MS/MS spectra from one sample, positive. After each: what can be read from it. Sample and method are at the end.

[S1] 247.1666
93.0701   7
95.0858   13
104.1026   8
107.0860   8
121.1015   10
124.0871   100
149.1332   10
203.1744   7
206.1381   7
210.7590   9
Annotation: Ion formula C12H19N6+; adduct and structure open. Confidence 0.98. It comes off at 412 s.
Peaks:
m/z 124.0871 C6H10N3+
m/z 107.0860 C8H11+
m/z 95.0858 C7H11+
m/z 93.0701 C7H9+

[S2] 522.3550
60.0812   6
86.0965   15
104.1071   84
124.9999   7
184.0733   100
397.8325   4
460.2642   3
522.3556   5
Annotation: LPC 18:1, C26H52NO7P, [M+H]+; lysophosphatidylcholine by its class-specific fragments. It comes off at 382 s.
Peaks:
m/z 522.3556 C26H53NO7P+ precursor
m/z 184.0733 C5H15NO4P+
m/z 124.9999 C2H6O4P+
m/z 104.1071 C5H14NO+
m/z 86.0965 C5H12N+
m/z 60.0812 C3H10N+

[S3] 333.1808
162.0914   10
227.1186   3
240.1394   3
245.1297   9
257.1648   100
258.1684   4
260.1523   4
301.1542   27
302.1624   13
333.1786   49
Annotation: Ion C18H25N2O4+, likely [M+H]+ of C18H24N2O4; structure open. Confidence 0.97. It comes off at 233 s.
Peaks:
m/z 333.1786 C18H25N2O4+ precursor
m/z 302.1624 C17H22N2O3+•
m/z 301.1542 C17H21N2O3+
m/z 257.1648 C16H21N2O+
m/z 245.1297 C14H17N2O2+
m/z 162.0914 C10H12NO+

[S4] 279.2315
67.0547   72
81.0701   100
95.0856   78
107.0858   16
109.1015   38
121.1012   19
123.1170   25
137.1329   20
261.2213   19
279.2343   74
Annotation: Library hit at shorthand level: FA 18:2;O | C18H32O3 | [M+H-H2O]+. It comes off at 269 s.
Peaks:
m/z 279.2343 C18H31O2+ precursor
m/z 261.2213 C18H29O+
m/z 137.1329 C10H17+
m/z 123.1170 C9H15+
m/z 121.1012 C9H13+
m/z 109.1015 C8H13+
m/z 107.0858 C8H11+
m/z 95.0856 C7H11+
m/z 81.0701 C6H9+
m/z 67.0547 C5H7+

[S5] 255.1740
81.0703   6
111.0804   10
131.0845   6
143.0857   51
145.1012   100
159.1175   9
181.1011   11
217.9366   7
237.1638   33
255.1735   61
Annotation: Ion formula probably C18H23O+. Confidence 0.50. It comes off at 325 s.
Peaks:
m/z 255.1735 C18H23O+ precursor
m/z 237.1638 C18H21+
m/z 181.1011 C14H13+
m/z 159.1175 C12H15+
m/z 145.1012 C11H13+
m/z 143.0857 C11H11+
m/z 111.0804 C7H11O+
m/z 81.0703 C6H9+

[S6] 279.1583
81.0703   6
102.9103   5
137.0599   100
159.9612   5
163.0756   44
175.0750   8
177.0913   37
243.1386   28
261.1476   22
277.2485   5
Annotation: Ion formula probably C16H23O4+. Confidence 0.76. It comes off at 201 s.
Peaks:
m/z 261.1476 C16H21O3+
m/z 243.1386 C16H19O2+
m/z 177.0913 C11H13O2+
m/z 175.0750 C11H11O2+
m/z 163.0756 C10H11O2+
m/z 137.0599 C8H9O2+
m/z 81.0703 C6H9+

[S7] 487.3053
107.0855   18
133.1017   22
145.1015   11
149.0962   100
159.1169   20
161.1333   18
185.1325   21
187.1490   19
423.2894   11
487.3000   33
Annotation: Ion formula C29H43O6+; adduct and structure open. Confidence 1.00. It comes off at 273 s.
Peaks:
m/z 423.2894 C28H39O3+
m/z 187.1490 C14H19+
m/z 185.1325 C14H17+
m/z 161.1333 C12H17+
m/z 159.1169 C12H15+
m/z 149.0962 C10H13O+
m/z 145.1015 C11H13+
m/z 133.1017 C10H13+
m/z 107.0855 C8H11+

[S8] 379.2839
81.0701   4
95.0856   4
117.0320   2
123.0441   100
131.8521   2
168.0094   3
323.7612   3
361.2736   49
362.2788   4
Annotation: Ion formula C23H39O4+; adduct and structure open. Confidence 1.00. It comes off at 413 s.
Peaks:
m/z 361.2736 C23H37O3+
m/z 123.0441 C7H7O2+
m/z 95.0856 C7H11+

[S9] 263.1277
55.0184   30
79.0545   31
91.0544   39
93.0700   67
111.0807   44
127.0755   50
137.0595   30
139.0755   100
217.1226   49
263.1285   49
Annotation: Level 4: C15H19O4+. It comes off at 206 s.
Peaks:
m/z 263.1285 C15H19O4+ precursor
m/z 217.1226 C14H17O2+
m/z 139.0755 C8H11O2+
m/z 137.0595 C8H9O2+
m/z 127.0755 C7H11O2+
m/z 111.0807 C7H11O+
m/z 93.0700 C7H9+
m/z 91.0544 C7H7+
m/z 79.0545 C6H7+
m/z 55.0184 C3H3O+

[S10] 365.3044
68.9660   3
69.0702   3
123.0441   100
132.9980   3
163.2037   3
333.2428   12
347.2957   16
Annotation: Ion C23H41O3+, likely [M+H]+ of C23H40O3; structure open. Confidence 0.97. It comes off at 430 s.
Peaks:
m/z 347.2957 C23H39O2+
m/z 123.0441 C7H7O2+

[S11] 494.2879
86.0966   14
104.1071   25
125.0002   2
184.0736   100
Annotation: Ion formula C23H45NO8P+; adduct and structure open. Confidence 0.99. It comes off at 215 s.
Peaks:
m/z 184.0736 C5H15NO4P+
m/z 104.1071 C5H14NO+
m/z 86.0966 C5H12N+

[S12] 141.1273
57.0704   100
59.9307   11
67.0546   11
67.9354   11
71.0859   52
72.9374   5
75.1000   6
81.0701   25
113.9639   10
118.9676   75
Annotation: Ion formula C9H17O+; adduct and structure open. Possibly formed in the source. Confidence 0.96. It comes off at 431 s.
Peaks:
m/z 81.0701 C6H9+
m/z 71.0859 C5H11+
m/z 67.0546 C5H7+
m/z 57.0704 C4H9+

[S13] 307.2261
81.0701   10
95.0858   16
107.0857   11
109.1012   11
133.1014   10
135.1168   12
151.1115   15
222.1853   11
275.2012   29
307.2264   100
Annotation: Ion formula C19H31O3+; adduct and structure open. Confidence 0.99. It comes off at 284 s.
Peaks:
m/z 307.2264 C19H31O3+ precursor
m/z 275.2012 C18H27O2+
m/z 151.1115 C10H15O+
m/z 135.1168 C10H15+
m/z 133.1014 C10H13+
m/z 109.1012 C8H13+
m/z 107.0857 C8H11+
m/z 95.0858 C7H11+
m/z 81.0701 C6H9+
Structure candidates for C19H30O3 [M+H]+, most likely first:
0.12 CCC=CCC1C(=O)C=CC1CCCCCCCC(=O)OC
0.05 CCCC=CC1=C(CCCCCCCC(=O)OC)C(=O)CC1
0.83 something else

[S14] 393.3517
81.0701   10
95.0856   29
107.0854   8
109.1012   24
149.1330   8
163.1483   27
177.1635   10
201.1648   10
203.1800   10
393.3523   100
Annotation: Ion formula probably C29H45+. Confidence 0.88. It comes off at 475 s.
Peaks:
m/z 393.3523 C29H45+ precursor
m/z 203.1800 C15H23+
m/z 201.1648 C15H21+
m/z 177.1635 C13H21+
m/z 163.1483 C12H19+
m/z 149.1330 C11H17+
m/z 109.1012 C8H13+
m/z 107.0854 C8H11+
m/z 95.0856 C7H11+
m/z 81.0701 C6H9+

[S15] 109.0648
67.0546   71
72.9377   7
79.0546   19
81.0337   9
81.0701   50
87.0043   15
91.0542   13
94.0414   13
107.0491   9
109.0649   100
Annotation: Ion formula C7H9O+; adduct and structure open. Confidence 1.00. It comes off at 228 s.
Peaks:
m/z 109.0649 C7H9O+ precursor
m/z 94.0414 C6H6O+•
m/z 91.0542 C7H7+
m/z 81.0701 C6H9+
m/z 81.0337 C5H5O+
m/z 79.0546 C6H7+
m/z 67.0546 C5H7+

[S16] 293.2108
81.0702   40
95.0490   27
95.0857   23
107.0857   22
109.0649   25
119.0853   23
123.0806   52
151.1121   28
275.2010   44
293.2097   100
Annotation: Lipid FA 18:2;O3 (C18H32O5, [M+H-2H2O]+), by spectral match. It comes off at 214 s.
Peaks:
m/z 293.2097 C18H29O3+ precursor
m/z 275.2010 C18H27O2+
m/z 151.1121 C10H15O+
m/z 123.0806 C8H11O+
m/z 119.0853 C9H11+
m/z 109.0649 C7H9O+
m/z 107.0857 C8H11+
m/z 95.0857 C7H11+
m/z 95.0490 C6H7O+
m/z 81.0702 C6H9+

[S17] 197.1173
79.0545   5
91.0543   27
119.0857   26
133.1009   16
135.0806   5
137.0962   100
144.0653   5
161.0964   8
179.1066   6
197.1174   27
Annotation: Ion formula C11H17O3+; adduct and structure open. Confidence 1.00. It comes off at 165 s.
Peaks:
m/z 197.1174 C11H17O3+ precursor
m/z 179.1066 C11H15O2+
m/z 161.0964 C11H13O+
m/z 137.0962 C9H13O+
m/z 135.0806 C9H11O+
m/z 133.1009 C10H13+
m/z 119.0857 C9H11+
m/z 91.0543 C7H7+
m/z 79.0545 C6H7+

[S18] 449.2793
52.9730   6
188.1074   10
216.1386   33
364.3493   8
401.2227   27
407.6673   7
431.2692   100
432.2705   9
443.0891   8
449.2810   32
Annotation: Ion formula C28H37N2O3+; adduct and structure open. Confidence 1.00. It comes off at 450 s.
Peaks:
m/z 449.2810 C28H37N2O3+ precursor
m/z 431.2692 C28H35N2O2+
m/z 401.2227 C26H29N2O2+
m/z 216.1386 C14H18NO+
m/z 188.1074 C12H14NO+

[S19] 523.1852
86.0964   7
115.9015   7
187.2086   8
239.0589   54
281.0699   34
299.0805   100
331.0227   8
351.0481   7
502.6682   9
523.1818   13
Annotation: Not annotated. It comes off at 165 s.

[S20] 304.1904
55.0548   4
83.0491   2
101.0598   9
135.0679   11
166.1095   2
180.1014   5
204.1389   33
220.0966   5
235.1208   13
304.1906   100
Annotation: Ion formula C18H26NO3+; adduct and structure open. Confidence 0.93. It comes off at 182 s.
Peaks:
m/z 304.1906 C18H26NO3+ precursor
m/z 235.1208 C13H17NO3+•
m/z 220.0966 C12H14NO3+
m/z 204.1389 C13H18NO+
m/z 180.1014 C10H14NO2+
m/z 135.0679 C8H9NO+•
m/z 101.0598 C5H9O2+
m/z 83.0491 C5H7O+
m/z 55.0548 C4H7+

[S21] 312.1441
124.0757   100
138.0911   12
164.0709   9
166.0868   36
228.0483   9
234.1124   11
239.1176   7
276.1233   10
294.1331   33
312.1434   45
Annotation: Ion C15H22NO6+, likely [M+H]+ of C15H21NO6; structure open. Confidence 0.74. It comes off at 188 s.
Peaks:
m/z 312.1434 C15H22NO6+ precursor
m/z 294.1331 C15H20NO5+
m/z 276.1233 C15H18NO4+
m/z 234.1124 C13H16NO3+
m/z 166.0868 C9H12NO2+
m/z 164.0709 C9H10NO2+
m/z 138.0911 C8H12NO+
m/z 124.0757 C7H10NO+

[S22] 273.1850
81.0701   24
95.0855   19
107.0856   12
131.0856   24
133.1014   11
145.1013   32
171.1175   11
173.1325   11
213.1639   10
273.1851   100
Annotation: Ion formula C18H25O2+; adduct and structure open. Confidence 1.00. It comes off at 272 s.
Peaks:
m/z 273.1851 C18H25O2+ precursor
m/z 213.1639 C16H21+
m/z 173.1325 C13H17+
m/z 171.1175 C13H15+
m/z 145.1013 C11H13+
m/z 133.1014 C10H13+
m/z 131.0856 C10H11+
m/z 107.0856 C8H11+
m/z 95.0855 C7H11+
m/z 81.0701 C6H9+

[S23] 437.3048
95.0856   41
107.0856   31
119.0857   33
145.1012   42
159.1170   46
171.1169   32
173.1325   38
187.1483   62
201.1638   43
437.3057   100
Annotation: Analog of Dysolenticin B (CC(C)=CC1C=C(C2CCC3(C)C4=CCC5C(C)(C)C(=O)CCC5(C)C4CCC23C)C(=O)O1); mass difference -14.0157, -CH2. Ion C29H41O3+, neutral C29H40O3. The scaffold is a hypothesis. It comes off at 320 s.
Peaks:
m/z 437.3057 C29H41O3+ precursor
m/z 201.1638 C15H21+
m/z 187.1483 C14H19+
m/z 173.1325 C13H17+
m/z 171.1169 C13H15+
m/z 159.1170 C12H15+
m/z 145.1012 C11H13+
m/z 119.0857 C9H11+
m/z 107.0856 C8H11+

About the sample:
Organism: Mus musculus
Acquired on: Q Exactive
Sample: method: C18 reverse phase, positive mode, Q Exactive; social defeat: SD; latitude and longitude as deposited: 40.10 N, 107.25 W; time: day 62; setting: normal light:dark cycle; material: feces; strain: C57BL/6N; treatment: heat-killed Mycobacterium vaccae immunization (vs vehicle)
Dataset: ONR Primary - Stool
Accession: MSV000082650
